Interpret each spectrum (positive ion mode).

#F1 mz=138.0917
++++ > 50 %: 138.0918 [C8H12NO+ precursor] | ++ 5–20 %: 82.0653 [C5H8N+ (C3H4O lost)], 110.0965 [C7H12N+ (CO lost)] | + ≤ 5 %: 55.9653, 57.0842, 67.0545 [C5H7+ (C3H5NO lost)], 95.0859 [C7H11+ (HNCO lost)], 97.0648 [C6H9O+ (C2H3N lost)], 113.9641
Interpretation: Ion formula C8H12NO+; adduct and structure open. Retention time: 3.5 min.

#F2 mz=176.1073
++++ > 50 %: 176.1071 [C11H14NO+ precursor] | ++ 5–20 %: 91.0542 [C7H7+ (C4H7NO lost)], 119.0859 [C9H11+ (C2H3NO lost)], 131.0860 [C10H11+ (CH3NO lost)] | + ≤ 5 %: 55.0548 [C4H7+ (C7H7NO lost)], 58.0291 [C2H4NO+ (C9H10 lost)], 61.0013, 67.8951, 96.0444 [C5H6NO+ (C6H8 lost)], 105.0696 [C8H9+ (C3H5NO lost)], 110.0602 [C6H8NO+ (C5H6 lost)], 117.0700 [C9H9+ (C2H5NO lost)], 122.0600 [C7H8NO+ (C4H6 lost)], 134.0599 [C8H8NO+ (C3H6 lost)], 148.0764 [C9H10NO+ (C2H4 lost)], 150.0913 [C9H12NO+ (C2H2 lost)]
Interpretation: Ion formula C11H14NO+; adduct and structure open. Retention time: 3.5 min.

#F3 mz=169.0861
++++ > 50 %: 81.0702 [C6H9+ (C3H4O3 lost)], 109.0651 [C7H9O+ (C2H4O2 lost)], 123.0810 [C8H11O+ (CH2O2 lost)] | +++ 20–50 %: 98.0602, 111.0441 [C6H7O2+ (C3H6O lost)], 112.0759, 127.0756 [C7H11O2+ (C2H2O lost)], 169.0866 [C9H13O3+ precursor] | ++ 5–20 %: 51.0184, 72.0809, 84.9600, 95.0856 [C7H11+ (C2H2O3 lost)], 109.1015, 111.0812 [C7H11O+ (C2H2O2 lost)], 122.0311, 126.0915, 140.0563, 151.0756 [C9H11O2+ (H2O lost)]
Interpretation: C9H13O3+; most likely C9H12O3 as [M+H]+. No structure assigned. Retention time: 3.5 min.
Chance of each structure for C9H12O3 [M+H]+: 3-methyl-2-(3-oxobutyl)-2H-furan-5-one, CC(=O)CCC1OC(=O)C=C1C, p=0.40; 3,5-dimethyl-5-(2-oxopropyl)furan-2-one, CC(=O)CC1(C)C=C(C)C(=O)O1, p=0.10; CC(=O)CCC1=C(C)COC1=O (in silico), p=0.05; not listed, p=0.45

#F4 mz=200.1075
++++ > 50 %: 105.0701 [C8H9+ (C5H5NO lost)], 200.1062 [C13H14NO+ precursor] | ++ 5–20 %: 70.0654 [C4H8N+ (C9H6O lost)], 81.0702 [C6H9+ (C7H5NO lost)], 95.0857 [C7H11+ (C6H3NO lost)], 106.0734, 123.0806 [C8H11O+ (C5H3N lost)], 137.0965, 147.1170
Interpretation: Ion formula C13H14NO+; adduct and structure open. Retention time: 3.5 min.

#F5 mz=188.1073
++++ > 50 %: 105.0701 [C8H9+ (C4H5NO lost)], 188.1072 [C12H14NO+ precursor] | ++ 5–20 %: 58.0656 [C3H8N+ (C9H6O lost)], 91.0544 [C7H7+ (C5H7NO lost)], 110.0601 [C6H8NO+ (C6H6 lost)], 111.0804 [C7H11O+ (C5H3N lost)], 125.0963, 143.0859 [C11H11+ (CH3NO lost)], 160.1121 [C11H14N+ (CO lost)] | + ≤ 5 %: 145.1011 [C11H13+ (HNCO lost)], 153.0906, 170.0964 [C12H12N+ (H2O lost)]
Interpretation: Ion formula C12H14NO+; adduct and structure open. Retention time: 3.6 min.

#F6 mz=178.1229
++++ > 50 %: 178.1228 [C11H16NO+ precursor] | ++ 5–20 %: 121.1012 [C9H13+ (C2H3NO lost)], 134.0965 [C9H12N+ (C2H4O lost)], 136.0761 [C8H10NO+ (C3H6 lost)], 137.0714, 137.0961 [C9H13O+ (C2H3N lost)], 161.0958 [C11H13O+ (NH3 lost)], 161.1081 | + ≤ 5 %: 66.9712, 67.0549 [C5H7+ (C6H9NO lost)], 81.0699 [C6H9+ (C5H7NO lost)], 96.0445 [C5H6NO+ (C6H10 lost)], 105.0331 [C7H5O+ (C4H11N lost)], 105.0704 [C8H9+ (C3H7NO lost)], 133.1011 [C10H13+ (CH3NO lost)], 162.0909 [C10H12NO+ (CH4 lost)]
Interpretation: Ion formula C11H16NO+; adduct and structure open. Retention time: 3.6 min.

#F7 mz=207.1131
++++ > 50 %: 207.1129 [C11H15N2O2+ precursor] | +++ 20–50 %: 114.0916 [C6H12NO+ (C5H3NO lost)] | ++ 5–20 %: 140.1071 [C8H14NO+ (C3HNO lost)], 190.1227 | + ≤ 5 %: 84.9599, 94.0286 [C5H4NO+ (C6H11NO lost)], 98.0595 [C5H8NO+ (C6H7NO lost)], 124.1133 [C8H14N+ (C3HNO2 lost)], 125.9861, 145.9569, 148.1123 [C10H14N+ (CHNO2 lost)], 175.0839, 178.1100, 179.1544, 190.1590
Interpretation: Ion formula C11H15N2O2+; adduct and structure open. Retention time: 3.6 min.
Chance of each structure for C11H16N2O3 [M+H-H2O]+: COC1CC(CO)N(C(=O)c2ccc[nH]2)C1, p=0.21; not listed, p=0.79

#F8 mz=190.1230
++++ > 50 %: 190.1229 [C12H16NO+ precursor] | +++ 20–50 %: 105.0701 [C8H9+ (C4H7NO lost)] | ++ 5–20 %: 91.0545 [C7H7+ (C5H9NO lost)] | + ≤ 5 %: 58.0656 [C3H8N+ (C9H8O lost)], 66.8887, 69.9272, 70.0520, 74.0139, 86.0601 [C4H8NO+ (C8H8 lost)], 92.0572, 131.0859 [C10H11+ (C2H5NO lost)], 148.0758 [C9H10NO+ (C3H6 lost)], 148.1123 [C10H14N+ (C2H2O lost)], 159.0805 [C11H11O+ (CH5N lost)]
Interpretation: Ion formula C12H16NO+; adduct and structure open. Retention time: 3.6 min.

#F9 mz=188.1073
++++ > 50 %: 188.1070 [C12H14NO+ precursor] | +++ 20–50 %: 91.0543 [C7H7+ (C5H7NO lost)] | ++ 5–20 %: 110.0600 [C6H8NO+ (C6H6 lost)], 111.0807 [C7H11O+ (C5H3N lost)], 125.0962, 160.1122 [C11H14N+ (CO lost)] | + ≤ 5 %: 70.0654 [C4H8N+ (C8H6O lost)], 96.0443 [C5H6NO+ (C7H8 lost)], 97.0522, 105.0702 [C8H9+ (C4H5NO lost)], 109.0649 [C7H9O+ (C5H5N lost)], 117.0708 [C9H9+ (C3H5NO lost)], 123.0792, 143.0859 [C11H11+ (CH3NO lost)], 145.1016 [C11H13+ (HNCO lost)], 147.0552, 153.0909, 160.0753 [C10H10NO+ (C2H4 lost)], 161.1065, 170.0971 [C12H12N+ (H2O lost)], 171.0804 [C12H11O+ (NH3 lost)]
Interpretation: Ion formula C12H14NO+; adduct and structure open. Retention time: 3.6 min.

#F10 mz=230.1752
++++ > 50 %: 195.1385 [C12H19O2+ (H2O + NH3 lost)] | +++ 20–50 %: 121.1013 [C9H13+ (C3H11NO3 lost)], 137.0967 [C9H13O+ (C3H11NO2 lost)], 149.1330 [C11H17+ (CH7NO3 lost)], 177.1275 [C12H17O+ (2 H2O + NH3 lost)], 212.1646 [C12H22NO2+ (H2O lost)] | ++ 5–20 %: 81.0699 [C6H9+ (C6H15NO3 lost)], 83.0858 [C6H11+ (C6H13NO3 lost)], 86.0965 [C5H12N+ (C7H12O3 lost)], 107.0857 [C8H11+ (C4H13NO3 lost)], 109.1014 [C8H13+ (C4H11NO3 lost)], 111.0807 [C7H11O+ (C5H13NO2 lost)], 119.0857 [C9H11+ (C3H13NO3 lost)], 135.1172 [C10H15+ (C2H9NO3 lost)], 153.1276 [C10H17O+ (C2H7NO2 lost)], 159.1166 [C12H15+ (H9NO3 lost)], 166.1589 [C11H20N+ (CH2O2 + H2O lost)], 167.1432 [C11H19O+ (CH5NO2 lost)], 184.1701 [C11H22NO+ (CH2O2 lost)], 212.1082 | + ≤ 5 %: 69.0702 [C5H9+ (C7H15NO3 lost)], 109.0650 [C7H9O+ (C5H15NO2 lost)], 188.1086, 194.1550 [C12H20NO+ (2 H2O lost)], 196.1413, 213.1487 [C12H21O3+ (NH3 lost)]
Interpretation: Ion formula C12H24NO3+; adduct and structure open. Retention time: 3.6 min.

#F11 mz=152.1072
++++ > 50 %: 152.1073 [C9H14NO+ precursor] | +++ 20–50 %: 96.0445 [C5H6NO+ (C4H8 lost)] | ++ 5–20 %: 58.0656 [C3H8N+ (C6H6O lost)], 59.0734, 93.0700 [C7H9+ (C2H5NO lost)], 100.0242, 110.0088, 110.0603 [C6H8NO+ (C3H6 lost)], 110.0966 [C7H12N+ (C2H2O lost)], 124.0761 [C7H10NO+ (C2H4 lost)], 124.1124 [C8H14N+ (CO lost)], 128.0195, 129.0205 | + ≤ 5 %: 51.0442, 60.0550, 68.9823, 82.0139, 86.9930, 107.1221, 109.0525, 111.0102, 111.0809 [C7H11O+ (C2H3N lost)], 130.0171, 137.0842
Interpretation: Ion formula C9H14NO+; adduct and structure open. Retention time: 3.6 min.

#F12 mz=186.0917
++++ > 50 %: 186.0912 [C12H12NO+ precursor] | +++ 20–50 %: 91.0543 [C7H7+ (C5H5NO lost)] | ++ 5–20 %: 94.0288 [C5H4NO+ (C7H8 lost)], 105.0335 [C7H5O+ (C5H7N lost)], 109.0652 [C7H9O+ (C5H3N lost)], 123.0804, 144.0809 [C10H10N+ (C2H2O lost)] | + ≤ 5 %: 72.0810, 80.0501 [C5H6N+ (C7H6O lost)], 81.0700 [C6H9+ (C6H3NO lost)], 92.0574, 95.0854, 125.0964, 127.8630, 159.0923
Interpretation: Ion formula C12H12NO+; adduct and structure open. Retention time: 3.6 min.

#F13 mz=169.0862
++++ > 50 %: 109.0651 [C7H9O+ (C2H4O2 lost)], 123.0806 [C8H11O+ (CH2O2 lost)] | +++ 20–50 %: 81.0702 [C6H9+ (C3H4O3 lost)], 111.0444 [C6H7O2+ (C3H6O lost)], 112.0758, 169.0865 [C9H13O3+ precursor] | ++ 5–20 %: 69.0700 [C5H9+ (C4H4O3 lost)], 95.0855 [C7H11+ (C2H2O3 lost)], 98.0601, 109.1013, 126.0918, 126.1281, 127.0761 [C7H11O2+ (C2H2O lost)]
Interpretation: Ion formula C9H13O3+; adduct and structure open. Retention time: 3.6 min.

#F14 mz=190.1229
++++ > 50 %: 190.1229 [C12H16NO+ precursor] | ++ 5–20 %: 91.0543 [C7H7+ (C5H9NO lost)] | + ≤ 5 %: 64.9489, 69.0338 [C4H5O+ (C8H11N lost)], 97.0977, 105.0701 [C8H9+ (C4H7NO lost)], 120.1377, 131.0856 [C10H11+ (C2H5NO lost)], 145.1013 [C11H13+ (CH3NO lost)], 148.0633, 148.0758 [C9H10NO+ (C3H6 lost)], 148.1122 [C10H14N+ (C2H2O lost)], 163.1233, 167.1002, 173.0969 [C12H13O+ (NH3 lost)]
Interpretation: Ion formula C12H16NO+; adduct and structure open. Retention time: 3.7 min.

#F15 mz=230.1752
++++ > 50 %: 195.1384 [C12H19O2+ (H2O + NH3 lost)] | +++ 20–50 %: 121.1014 [C9H13+ (C3H11NO3 lost)], 137.0965 [C9H13O+ (C3H11NO2 lost)], 149.1327 [C11H17+ (CH7NO3 lost)], 177.1276 [C12H17O+ (2 H2O + NH3 lost)] | ++ 5–20 %: 111.0805 [C7H11O+ (C5H13NO2 lost)], 119.0858 [C9H11+ (C3H13NO3 lost)], 135.1171 [C10H15+ (C2H9NO3 lost)], 159.1170 [C12H15+ (H9NO3 lost)], 196.1420 | + ≤ 5 %: 109.1017 [C8H13+ (C4H11NO3 lost)], 213.1492 [C12H21O3+ (NH3 lost)]
Interpretation: C12H24NO3+; most likely C12H20O3 as [M+NH4]+. No structure assigned. Class: Lactones. Retention time: 3.7 min.

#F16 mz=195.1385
++++ > 50 %: 121.1015 [C9H13+ (C3H6O2 lost)], 137.0966 [C9H13O+ (C3H6O lost)] | +++ 20–50 %: 177.1276 [C12H17O+ (H2O lost)] | ++ 5–20 %: 69.0701 [C5H9+ (C7H10O2 lost)], 83.0856 [C6H11+ (C6H8O2 lost)], 85.0649 [C5H9O+ (C7H10O lost)], 93.0697 [C7H9+ (C5H10O2 lost)], 95.0860 [C7H11+ (C5H8O2 lost)], 107.0859 [C8H11+ (C4H8O2 lost)], 109.1015 [C8H13+ (C4H6O2 lost)], 111.0809 [C7H11O+ (C5H8O lost)], 119.0866 [C9H11+ (C3H8O2 lost)], 122.9945, 125.1080, 135.1175 [C10H15+ (C2H4O2 lost)], 138.1286, 149.0972 [C10H13O+ (C2H6O lost)], 149.1329 [C11H17+ (CH2O2 lost)], 152.1436, 167.1558 | + ≤ 5 %: 51.9806
Interpretation: Ion formula C12H19O2+; adduct and structure open. Retention time: 3.7 min.

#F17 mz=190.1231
++++ > 50 %: 190.1230 [C12H16NO+ precursor] | +++ 20–50 %: 105.0702 [C8H9+ (C4H7NO lost)], 122.0964 [C8H12N+ (C4H4O lost)] | ++ 5–20 %: 59.0496 [C3H7O+ (C9H9N lost)], 60.0812 [C3H10N+ (C9H6O lost)], 69.0337 [C4H5O+ (C8H11N lost)], 73.0285, 91.0541 [C7H7+ (C5H9NO lost)], 117.0699 [C9H9+ (C3H7NO lost)], 145.1011 [C11H13+ (CH3NO lost)], 150.0912 [C9H12NO+ (C3H4 lost)], 163.1229 | + ≤ 5 %: 131.0851 [C10H11+ (C2H5NO lost)], 139.1016
Interpretation: C12H16NO+; most likely C12H15NO as [M+H]+. No structure assigned. Retention time: 3.7 min.

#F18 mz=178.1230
++++ > 50 %: 123.0807 [C8H11O+ (C3H5N lost)] | +++ 20–50 %: 121.1013 [C9H13+ (C2H3NO lost)], 124.0760 [C7H10NO+ (C4H6 lost)], 138.0910 [C8H12NO+ (C3H4 lost)] | ++ 5–20 %: 67.0546 [C5H7+ (C6H9NO lost)], 68.0499 [C4H6N+ (C7H10O lost)], 81.0700 [C6H9+ (C5H7NO lost)], 107.0857 [C8H11+ (C3H5NO lost)], 110.0600 [C6H8NO+ (C5H8 lost)], 111.9684, 112.0763 [C6H10NO+ (C5H6 lost)], 124.1124 [C8H14N+ (C3H2O lost)], 137.0965 [C9H13O+ (C2H3N lost)] | + ≤ 5 %: 93.0703 [C7H9+ (C4H7NO lost)], 152.1428
Interpretation: C11H16NO+; most likely C11H15NO as [M+H]+. No structure assigned. Retention time: 3.7 min.

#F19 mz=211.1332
++++ > 50 %: 151.1121 [C10H15O+ (C2H4O2 lost)] | +++ 20–50 %: 105.0337 [C7H5O+ (C5H14O2 lost)], 123.0806 [C8H11O+ (C4H8O2 lost)], 147.1172 [C11H15+ (CH2O2 + H2O lost)], 149.0601 [C9H9O2+ (C3H10O lost)] | ++ 5–20 %: 81.0701 [C6H9+ (C6H10O3 lost)], 95.0856 [C7H11+ (C5H8O3 lost)], 97.0648 [C6H9O+ (C6H10O2 lost)], 107.0857 [C8H11+ (C4H8O3 lost)], 109.0651 [C7H9O+ (C5H10O2 lost)], 109.1015 [C8H13+ (C4H6O3 lost)], 111.0807 [C7H11O+ (C5H8O2 lost)], 113.0599 [C6H9O2+ (C6H10O lost)], 115.0755 [C6H11O2+ (C6H8O lost)], 119.0859 [C9H11+ (C3H8O3 lost)], 121.1014 [C9H13+ (C3H6O3 lost)], 123.1169 [C9H15+ (C3H4O3 lost)], 133.1014 [C10H13+ (C2H6O3 lost)], 135.0810 [C9H11O+ (C3H8O2 lost)], 152.1158, 153.0914 [C9H13O2+ (C3H6O lost)], 165.1278 [C11H17O+ (CH2O2 lost)], 175.1120 [C12H15O+ (2 H2O lost)], 193.1227 [C12H17O2+ (H2O lost)] | + ≤ 5 %: 93.0698 [C7H9+ (C5H10O3 lost)], 137.0965 [C9H13O+ (C3H6O2 lost)], 149.1336 [C11H17+ (CH2O3 lost)], 192.1385
Interpretation: Ion formula C12H19O3+; adduct and structure open. Retention time: 3.7 min.

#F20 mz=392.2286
++++ > 50 %: 97.0649 [C6H9O+], 149.0237 [C8H5O3+] | +++ 20–50 %: 99.0443 [C5H7O2+], 101.0600 [C5H9O2+], 109.0649 [C7H9O+], 113.0600 [C6H9O2+] | ++ 5–20 %: 55.0548 [C4H7+], 67.0545 [C5H7+], 69.0702 [C5H9+], 70.0654, 71.0493 [C4H7O+], 71.0859 [C5H11+], 72.0811, 84.0338, 95.0858 [C7H11+], 99.0806 [C6H11O+], 115.0759 [C6H11O2+], 121.1018 [C9H13+], 123.0806 [C8H11O+], 125.0602 [C7H9O2+], 127.0758 [C7H11O2+], 137.0965 [C9H13O+], 150.0271, 169.0861 [C9H13O3+], 270.1345
Interpretation: C18H34NO8+; most likely C18H30O8 as [M+NH4]+. No structure assigned. Retention time: 3.8 min.

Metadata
Species: Homo sapiens
Instrument: Q Exactive
Material: tooth crown (enamel and dentin)
Method: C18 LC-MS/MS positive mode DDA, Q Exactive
Treatment: hydrogen peroxide bleaching
Study: phase 3 300 human teeth samples
